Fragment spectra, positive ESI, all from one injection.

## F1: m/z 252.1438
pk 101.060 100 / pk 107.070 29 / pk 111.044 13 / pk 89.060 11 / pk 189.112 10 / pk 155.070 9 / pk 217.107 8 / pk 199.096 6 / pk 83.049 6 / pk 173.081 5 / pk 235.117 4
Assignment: Composition C10H22NO6+; not identified further. Estimated probability 1.00. RT = 0.9 min.
Fragment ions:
83.049 = C5H7O+ loss of C5H15NO5
89.060 = C4H9O2+ loss of C6H13NO4
101.060 = C5H9O2+ loss of C5H13NO4
107.070 = C4H11O3+ loss of C6H11NO3
111.044 = C6H7O2+ loss of C4H15NO4
155.070 = C8H11O3+ loss of C2H11NO3
173.081 = C8H13O4+ loss of C2H9NO2
189.112 = C9H17O4+ loss of CH5NO2
199.096 = C10H15O4+ loss of 2 H2O + NH3
217.107 = C10H17O5+ loss of H2O + NH3
235.117 = C10H19O6+ loss of NH3

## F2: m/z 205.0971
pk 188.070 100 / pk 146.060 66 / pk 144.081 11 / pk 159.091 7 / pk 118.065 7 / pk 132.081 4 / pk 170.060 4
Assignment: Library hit: Tryptophan; C11H12N2O2; [M+H]+; O=C(O)C(N)Cc1c[nH]c2ccccc12. Ambiguous: O=C(O)CNCc1c[nH]c2ccccc12 fits too. (Organoheterocyclic compounds / Indoles and derivatives). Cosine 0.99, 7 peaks. RT = 0.9 min.
Fragment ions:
118.065 = C8H8N+ loss of C3H5NO2
132.081 = C9H10N+ loss of C2H3NO2
144.081 = C10H10N+ loss of CH3NO2
146.060 = C9H8NO+ loss of C2H5NO
159.091 = C10H11N2+ loss of CH2O2
170.060 = C11H8NO+ loss of H2O + NH3
188.070 = C11H10NO2+ loss of NH3

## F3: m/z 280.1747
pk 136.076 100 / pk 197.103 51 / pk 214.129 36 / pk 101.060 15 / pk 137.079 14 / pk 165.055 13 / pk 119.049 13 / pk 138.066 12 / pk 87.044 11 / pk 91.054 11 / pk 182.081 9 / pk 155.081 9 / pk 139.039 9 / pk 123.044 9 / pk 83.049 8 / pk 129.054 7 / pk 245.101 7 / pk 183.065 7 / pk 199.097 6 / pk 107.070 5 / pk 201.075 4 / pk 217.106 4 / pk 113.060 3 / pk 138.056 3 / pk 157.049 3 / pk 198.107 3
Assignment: Composition C12H26NO6+; not identified further. Another ion of the same compound would help confirm this. Estimated probability 0.91. RT = 0.9 min.
Fragment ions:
83.049 = C5H7O+ loss of C7H19NO5
87.044 = C4H7O2+ loss of C8H19NO4
91.054 = C7H7+ loss of C5H19NO6
101.060 = C5H9O2+ loss of C7H17NO4
107.070 = C4H11O3+ loss of C8H15NO3
119.049 = C8H7O+ loss of C4H19NO5
123.044 = C7H7O2+ loss of C5H19NO4
129.054 = C6H9O3+ loss of C6H17NO3
136.076 = C8H10NO+ loss of C4H16O5
139.039 = C7H7O3+ loss of C5H19NO3
182.081 = C9H12NO3+ loss of C3H14O3
199.097 = C10H15O4+ loss of C2H11NO2

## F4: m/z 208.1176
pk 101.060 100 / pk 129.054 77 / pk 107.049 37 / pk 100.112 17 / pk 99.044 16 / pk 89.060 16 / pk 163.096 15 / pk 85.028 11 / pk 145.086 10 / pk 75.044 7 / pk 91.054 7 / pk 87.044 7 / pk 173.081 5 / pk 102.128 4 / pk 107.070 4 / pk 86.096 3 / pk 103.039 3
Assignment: Composition C8H18NO5+; not identified further. Estimated probability 1.00. RT = 0.9 min.
Fragment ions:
75.044 = C3H7O2+ loss of C5H11NO3
85.028 = C4H5O2+ loss of C4H13NO3
87.044 = C4H7O2+ loss of C4H11NO3
89.060 = C4H9O2+ loss of C4H9NO3
91.054 = C7H7+ loss of CH11NO5
99.044 = C5H7O2+ loss of C3H11NO3
101.060 = C5H9O2+ loss of C3H9NO3
107.049 = C7H7O+ loss of CH11NO4
107.070 = C4H11O3+ loss of C4H7NO2
129.054 = C6H9O3+ loss of C2H9NO2
145.086 = C7H13O3+ loss of CH5NO2
163.096 = C7H15O4+ loss of CH3NO
173.081 = C8H13O4+ loss of H2O + NH3

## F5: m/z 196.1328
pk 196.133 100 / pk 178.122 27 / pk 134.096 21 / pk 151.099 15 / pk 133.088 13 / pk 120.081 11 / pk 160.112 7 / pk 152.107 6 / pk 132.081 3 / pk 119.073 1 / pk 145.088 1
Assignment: Neutral formula C11H17NO2 ([M+H]+); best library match 2,2'-[(4-Methylphenyl)imino]diethanol, SMILES C(CO)N(CCO)c1ccc(C)cc1. Stereochemistry is not determined. RT = 0.9 min.
Fragment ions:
120.081 = C8H10N+ loss of C3H8O2
132.081 = C9H10N+ loss of C2H8O2
134.096 = C9H12N+ loss of C2H6O2
151.099 = C9H13NO+•
152.107 = C9H14NO+ loss of C2H4O
160.112 = C11H14N+ loss of 2 H2O
178.122 = C11H16NO+ loss of H2O
196.133 = C11H18NO2+ precursor

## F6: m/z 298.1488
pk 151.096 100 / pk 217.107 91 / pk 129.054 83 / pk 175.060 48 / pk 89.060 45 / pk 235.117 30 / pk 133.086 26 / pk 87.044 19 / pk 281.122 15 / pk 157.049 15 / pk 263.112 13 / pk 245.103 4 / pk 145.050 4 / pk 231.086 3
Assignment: Likely formula C11H20O8 ([M+NH4]+, ion C11H24NO8+). Estimated probability 0.99. RT = 1.0 min.
Fragment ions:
87.044 = C4H7O2+
89.060 = C4H9O2+
129.054 = C6H9O3+ loss of C5H15NO5
133.086 = C6H13O3+ loss of C5H11NO5
151.096 = C6H15O4+ loss of C5H9NO4
157.049 = C7H9O4+ loss of C4H15NO4
217.107 = C10H17O5+ loss of CH7NO3
235.117 = C10H19O6+ loss of CH5NO2
263.112 = C11H19O7+ loss of H2O + NH3
281.122 = C11H21O8+ loss of NH3

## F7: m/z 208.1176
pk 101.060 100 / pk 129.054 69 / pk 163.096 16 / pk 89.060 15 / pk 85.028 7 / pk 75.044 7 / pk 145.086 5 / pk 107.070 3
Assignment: Composition C8H18NO5+; not identified further. Estimated probability 1.00. RT = 1.0 min.
Fragment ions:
75.044 = C3H7O2+ loss of C5H11NO3
85.028 = C4H5O2+ loss of C4H13NO3
89.060 = C4H9O2+ loss of C4H9NO3
101.060 = C5H9O2+ loss of C3H9NO3
129.054 = C6H9O3+ loss of C2H9NO2
145.086 = C7H13O3+ loss of CH5NO2
163.096 = C7H15O4+ loss of CH3NO

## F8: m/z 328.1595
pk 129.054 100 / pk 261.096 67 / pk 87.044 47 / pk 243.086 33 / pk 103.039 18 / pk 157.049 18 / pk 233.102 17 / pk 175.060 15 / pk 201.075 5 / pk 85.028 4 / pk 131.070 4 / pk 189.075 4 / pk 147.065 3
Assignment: Likely formula C12H22O9 ([M+NH4]+, ion C12H26NO9+). Estimated probability 0.92. RT = 1.0 min.
Fragment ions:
85.028 = C4H5O2+
87.044 = C4H7O2+
103.039 = C4H7O3+
129.054 = C6H9O3+ loss of C6H17NO6
131.070 = C6H11O3+ loss of C6H15NO6
157.049 = C7H9O4+ loss of C5H17NO5
175.060 = C7H11O5+ loss of C5H15NO4
201.075 = C9H13O5+ loss of C3H13NO4
233.102 = C10H17O6+ loss of C2H9NO3
243.086 = C11H15O6+ loss of CH11NO3
261.096 = C11H17O7+ loss of CH9NO2

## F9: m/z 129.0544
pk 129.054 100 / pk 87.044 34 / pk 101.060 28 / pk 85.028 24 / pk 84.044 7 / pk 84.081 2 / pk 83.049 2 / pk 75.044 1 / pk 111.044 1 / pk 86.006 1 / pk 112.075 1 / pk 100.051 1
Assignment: Composition C6H9O3+; not identified further. Estimated probability 0.99. RT = 1.0 min.
Fragment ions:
83.049 = C5H7O+ loss of CH2O2
85.028 = C4H5O2+ loss of C2H4O
87.044 = C4H7O2+ loss of C2H2O
101.060 = C5H9O2+ loss of CO
129.054 = C6H9O3+ precursor

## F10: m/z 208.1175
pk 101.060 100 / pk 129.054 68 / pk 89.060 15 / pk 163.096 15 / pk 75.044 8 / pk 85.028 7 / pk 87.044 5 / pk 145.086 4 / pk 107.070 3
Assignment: Composition C8H18NO5+; not identified further. Estimated probability 1.00. RT = 1.1 min.
Fragment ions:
75.044 = C3H7O2+ loss of C5H11NO3
85.028 = C4H5O2+ loss of C4H13NO3
87.044 = C4H7O2+ loss of C4H11NO3
89.060 = C4H9O2+ loss of C4H9NO3
101.060 = C5H9O2+ loss of C3H9NO3
129.054 = C6H9O3+ loss of C2H9NO2
163.096 = C7H15O4+ loss of CH3NO

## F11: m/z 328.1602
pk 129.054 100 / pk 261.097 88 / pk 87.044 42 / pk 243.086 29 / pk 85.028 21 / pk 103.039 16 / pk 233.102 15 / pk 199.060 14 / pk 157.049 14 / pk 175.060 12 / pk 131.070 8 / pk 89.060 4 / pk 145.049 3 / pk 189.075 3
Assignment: Likely formula C12H22O9 ([M+NH4]+, ion C12H26NO9+). Estimated probability 0.92. RT = 1.1 min.
Fragment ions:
85.028 = C4H5O2+
87.044 = C4H7O2+
103.039 = C4H7O3+
129.054 = C6H9O3+ loss of C6H17NO6
131.070 = C6H11O3+ loss of C6H15NO6
157.049 = C7H9O4+ loss of C5H17NO5
175.060 = C7H11O5+ loss of C5H15NO4
199.060 = C9H11O5+ loss of C3H15NO4
233.102 = C10H17O6+ loss of C2H9NO3
243.086 = C11H15O6+ loss of CH11NO3
261.097 = C11H17O7+ loss of CH9NO2

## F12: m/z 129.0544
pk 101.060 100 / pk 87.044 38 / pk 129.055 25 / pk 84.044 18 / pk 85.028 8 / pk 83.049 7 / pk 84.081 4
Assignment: Composition C6H9O3+; not identified further. Estimated probability 1.00. RT = 1.2 min.
Fragment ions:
83.049 = C5H7O+ loss of CH2O2
85.028 = C4H5O2+ loss of C2H4O
87.044 = C4H7O2+ loss of C2H2O
101.060 = C5H9O2+ loss of CO
129.055 = C6H9O3+ precursor

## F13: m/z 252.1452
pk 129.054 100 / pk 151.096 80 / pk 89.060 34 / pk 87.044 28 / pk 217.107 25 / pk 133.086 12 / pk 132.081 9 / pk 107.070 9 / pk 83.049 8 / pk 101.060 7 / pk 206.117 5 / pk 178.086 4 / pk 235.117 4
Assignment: Likely formula C10H18O6 ([M+NH4]+, ion C10H22NO6+). Estimated probability 1.00. RT = 1.2 min.
Chance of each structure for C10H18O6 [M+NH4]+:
2-[2-(2-hydroxyethoxy)ethoxy]ethyl 3-oxobutanoate, CC(=O)CC(=O)OCCOCCOCCO (11%)
CC(=COCCOCCOCCO)C(=O)O (6%)
not listed (83%)
Fragment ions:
83.049 = C5H7O+ loss of C5H15NO5
87.044 = C4H7O2+ loss of C6H15NO4
89.060 = C4H9O2+ loss of C6H13NO4
101.060 = C5H9O2+ loss of C5H13NO4
107.070 = C4H11O3+ loss of C6H11NO3
129.054 = C6H9O3+ loss of C4H13NO3
133.086 = C6H13O3+ loss of C4H9NO3
151.096 = C6H15O4+ loss of C4H7NO2
217.107 = C10H17O5+ loss of H2O + NH3

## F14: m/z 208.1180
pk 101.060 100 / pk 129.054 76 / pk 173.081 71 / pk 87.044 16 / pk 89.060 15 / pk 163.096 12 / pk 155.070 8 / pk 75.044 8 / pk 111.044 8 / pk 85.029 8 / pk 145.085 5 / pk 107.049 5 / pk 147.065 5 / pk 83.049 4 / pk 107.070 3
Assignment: Likely formula C8H14O5 ([M+NH4]+, ion C8H18NO5+). Estimated probability 0.93. RT = 1.2 min.
Fragment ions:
75.044 = C3H7O2+ loss of C5H11NO3
83.049 = C5H7O+ loss of C3H11NO4
85.029 = C4H5O2+ loss of C4H13NO3
87.044 = C4H7O2+ loss of C4H11NO3
89.060 = C4H9O2+ loss of C4H9NO3
101.060 = C5H9O2+ loss of C3H9NO3
107.049 = C7H7O+ loss of CH11NO4
111.044 = C6H7O2+ loss of C2H11NO3
129.054 = C6H9O3+ loss of C2H9NO2
145.085 = C7H13O3+ loss of CH5NO2
147.065 = C6H11O4+ loss of C2H7NO
155.070 = C8H11O3+ loss of 2 H2O + NH3
163.096 = C7H15O4+ loss of CH3NO
173.081 = C8H13O4+ loss of H2O + NH3

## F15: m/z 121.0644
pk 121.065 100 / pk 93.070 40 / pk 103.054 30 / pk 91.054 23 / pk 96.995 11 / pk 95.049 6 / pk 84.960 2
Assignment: Composition C8H9O+; not identified further. Estimated probability 1.00. RT = 1.2 min.
Fragment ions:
91.054 = C7H7+ loss of CH2O
93.070 = C7H9+ loss of CO
95.049 = C6H7O+ loss of C2H2
103.054 = C8H7+ loss of H2O
121.065 = C8H9O+ precursor

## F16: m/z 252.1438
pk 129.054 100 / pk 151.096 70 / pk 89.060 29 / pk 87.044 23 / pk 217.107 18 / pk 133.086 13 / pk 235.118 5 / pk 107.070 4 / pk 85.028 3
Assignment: Composition C10H22NO6+; not identified further. Estimated probability 1.00. RT = 1.3 min.
Fragment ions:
87.044 = C4H7O2+ loss of C6H15NO4
89.060 = C4H9O2+ loss of C6H13NO4
107.070 = C4H11O3+ loss of C6H11NO3
129.054 = C6H9O3+ loss of C4H13NO3
133.086 = C6H13O3+ loss of C4H9NO3
151.096 = C6H15O4+ loss of C4H7NO2
217.107 = C10H17O5+ loss of H2O + NH3
235.118 = C10H19O6+ loss of NH3

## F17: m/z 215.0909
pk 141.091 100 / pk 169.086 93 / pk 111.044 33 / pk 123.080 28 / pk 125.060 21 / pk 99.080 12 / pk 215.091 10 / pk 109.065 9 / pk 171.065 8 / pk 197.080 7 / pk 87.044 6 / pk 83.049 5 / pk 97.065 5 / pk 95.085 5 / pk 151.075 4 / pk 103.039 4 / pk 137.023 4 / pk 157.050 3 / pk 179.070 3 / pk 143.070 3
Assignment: Composition C10H15O5+; not identified further. Estimated probability 0.99. RT = 1.4 min.
Fragment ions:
83.049 = C5H7O+ loss of C5H8O4
87.044 = C4H7O2+ loss of C6H8O3
95.085 = C7H11+ loss of C3H4O5
97.065 = C6H9O+ loss of C4H6O4
99.080 = C6H11O+ loss of C4H4O4
109.065 = C7H9O+ loss of C3H6O4
111.044 = C6H7O2+ loss of C4H8O3
123.080 = C8H11O+ loss of C2H4O4
125.060 = C7H9O2+ loss of C3H6O3
141.091 = C8H13O2+ loss of C2H2O3
151.075 = C9H11O2+ loss of CH2O2 + H2O
169.086 = C9H13O3+ loss of CH2O2
171.065 = C8H11O4+ loss of C2H4O
197.080 = C10H13O4+ loss of H2O
215.091 = C10H15O5+ precursor

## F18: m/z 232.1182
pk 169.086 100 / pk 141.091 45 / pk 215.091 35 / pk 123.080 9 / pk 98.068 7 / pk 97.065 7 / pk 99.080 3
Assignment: Likely formula C10H14O5 ([M+NH4]+, ion C10H18NO5+). Estimated probability 0.98. RT = 1.4 min.
Fragment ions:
97.065 = C6H9O+ loss of C4H9NO4
123.080 = C8H11O+ loss of C2H7NO4
141.091 = C8H13O2+ loss of C2H5NO3
169.086 = C9H13O3+ loss of CH5NO2
215.091 = C10H15O5+ loss of NH3

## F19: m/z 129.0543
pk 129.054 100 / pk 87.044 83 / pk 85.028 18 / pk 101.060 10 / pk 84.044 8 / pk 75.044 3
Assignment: Composition C6H9O3+; not identified further. Estimated probability 0.99. RT = 1.4 min.
Fragment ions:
75.044 = C3H7O2+ loss of C3H2O
85.028 = C4H5O2+ loss of C2H4O
87.044 = C4H7O2+ loss of C2H2O
101.060 = C5H9O2+ loss of CO
129.054 = C6H9O3+ precursor

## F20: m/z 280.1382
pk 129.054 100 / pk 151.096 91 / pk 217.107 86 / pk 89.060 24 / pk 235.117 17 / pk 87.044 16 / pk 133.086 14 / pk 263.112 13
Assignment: Ion formula probably C11H22NO7+. Estimated probability 0.88. RT = 1.4 min.
Fragment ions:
87.044 = C4H7O2+ loss of C7H15NO5
89.060 = C4H9O2+ loss of C7H13NO5
129.054 = C6H9O3+ loss of C5H13NO4
133.086 = C6H13O3+ loss of C5H9NO4
151.096 = C6H15O4+ loss of C5H7NO3
217.107 = C10H17O5+ loss of CH5NO2
235.117 = C10H19O6+ loss of CH3NO
263.112 = C11H19O7+ loss of NH3

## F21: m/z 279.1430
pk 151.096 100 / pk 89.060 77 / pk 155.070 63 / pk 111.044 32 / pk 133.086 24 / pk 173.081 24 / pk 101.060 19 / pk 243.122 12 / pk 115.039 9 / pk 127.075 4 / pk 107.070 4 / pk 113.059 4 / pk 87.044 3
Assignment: Likely formula C12H22O7 ([M+H]+, ion C12H23O7+). Estimated probability 0.96. RT = 1.4 min.
Fragment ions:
89.060 = C4H9O2+ loss of C8H14O5
101.060 = C5H9O2+ loss of C7H14O5
111.044 = C6H7O2+ loss of C6H16O5
115.039 = C5H7O3+ loss of C7H16O4
127.075 = C7H11O2+ loss of C5H12O5
133.086 = C6H13O3+ loss of C6H10O4
151.096 = C6H15O4+ loss of C6H8O3
173.081 = C8H13O4+ loss of C4H10O3
243.122 = C12H19O5+ loss of 2 H2O

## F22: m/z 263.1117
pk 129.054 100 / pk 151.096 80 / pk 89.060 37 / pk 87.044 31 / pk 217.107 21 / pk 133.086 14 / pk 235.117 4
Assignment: Composition C11H19O7+; not identified further. Estimated probability 0.95. RT = 1.5 min.
Chance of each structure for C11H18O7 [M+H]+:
O=C1CCC(O)C(=O)OCCOCCOCCO1 (in silico) (8%)
CC(=COCCOCCOCCO)C(=O)OC=O (4%)
1,4,7,10,13-pentaoxacyclohexadecane-14,16-dione, O=C1CC(=O)OCCOCCOCCOCCO1 (3%)
not listed (85%)
Fragment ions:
87.044 = C4H7O2+ loss of C7H12O5
89.060 = C4H9O2+ loss of C7H10O5
129.054 = C6H9O3+ loss of C5H10O4
133.086 = C6H13O3+ loss of C5H6O4
151.096 = C6H15O4+ loss of C5H4O3
217.107 = C10H17O5+ loss of CH2O2
235.117 = C10H19O6+ loss of CO

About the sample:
Sample origin: Homo sapiens
Acquired on: Q Exactive
Material: tooth powder
Method: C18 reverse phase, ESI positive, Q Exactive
Extract: methanol-water (1:1)
Clinical group: no disease reported
Title: phase2 1000 teeth
Keywords: Teeth, Stains
MassIVE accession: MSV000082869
